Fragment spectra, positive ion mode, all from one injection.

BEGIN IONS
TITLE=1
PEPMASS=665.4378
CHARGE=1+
71.0855 39
83.0857 100 C6H11+
95.0856 156 C7H11+
97.1012 70 C7H13+
109.1012 146 C8H13+
121.1014 108 C9H13+
123.1169 53 C9H15+
135.1170 58 C10H15+
149.1336 22
191.1797 45 C14H23+
211.2055 55 C14H27O+
283.2266 62 C17H31O3+
285.2432 66 C17H33O3+
493.4253 999 C31H57O4+
END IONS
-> Best ion formula, uncertain: C34H66O10P+. Eluted at 16.9 min.

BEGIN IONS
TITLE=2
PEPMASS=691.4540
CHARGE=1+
69.0699 52 C5H9+
83.0857 113 C6H11+
95.0856 169 C7H11+
109.1015 143 C8H13+
121.1012 196 C9H13+
123.1173 74 C9H15+
135.1170 134 C10H15+
191.1798 64 C14H23+
237.2208 72 C16H29O+
311.2579 118 C19H35O3+
519.4406 999 C33H59O4+
END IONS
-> Likely formula C36H67O10P ([M+H]+, ion C36H68O10P+). Eluted at 16.9 min.

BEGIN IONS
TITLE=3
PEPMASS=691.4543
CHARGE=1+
81.0700 105 C6H9+
83.0857 114 C6H11+
95.0854 126 C7H11+
97.1011 94 C7H13+
109.1014 139 C8H13+
121.1011 175 C9H13+
123.1170 55 C9H15+
135.1170 149 C10H15+
191.1795 50 C14H23+
209.1897 64 C14H25O+
237.2210 56 C16H29O+
283.2266 84 C17H31O3+
311.2581 89 C19H35O3+
519.4405 999 C33H59O4+
END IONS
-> Likely formula C36H67O10P ([M+H]+, ion C36H68O10P+). Class: Glycerophospholipids. Eluted at 16.9 min.

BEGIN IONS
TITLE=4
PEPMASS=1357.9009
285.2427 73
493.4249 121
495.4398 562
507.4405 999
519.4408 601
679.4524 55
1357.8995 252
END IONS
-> No annotation. Eluted at 17.0 min.

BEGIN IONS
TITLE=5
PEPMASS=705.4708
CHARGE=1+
83.0857 174 C6H11+
95.0853 193 C7H11+
97.1013 117 C7H13+
109.1010 153 C8H13+
121.1007 241 C9H13+
123.1165 121 C9H15+
135.1168 213 C10H15+
137.1323 77 C10H17+
149.1317 78 C11H17+
237.2221 74 C16H29O+
311.2578 101 C19H35O3+
533.4556 999 C34H61O4+
545.4561 141 C35H61O4+
686.4728 130
END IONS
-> Likely formula C37H69O10P ([M+H]+, ion C37H70O10P+). Class: Glycerophospholipids. Eluted at 17.0 min.

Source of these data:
Source: Pseudoalteromonas
Acquired on: impact II
Study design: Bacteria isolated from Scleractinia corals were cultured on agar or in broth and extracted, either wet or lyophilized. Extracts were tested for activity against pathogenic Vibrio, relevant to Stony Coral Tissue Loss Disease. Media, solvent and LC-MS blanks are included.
Extract: Lyophilized
Medium: agar
Strain: Cnat-2-18
Study: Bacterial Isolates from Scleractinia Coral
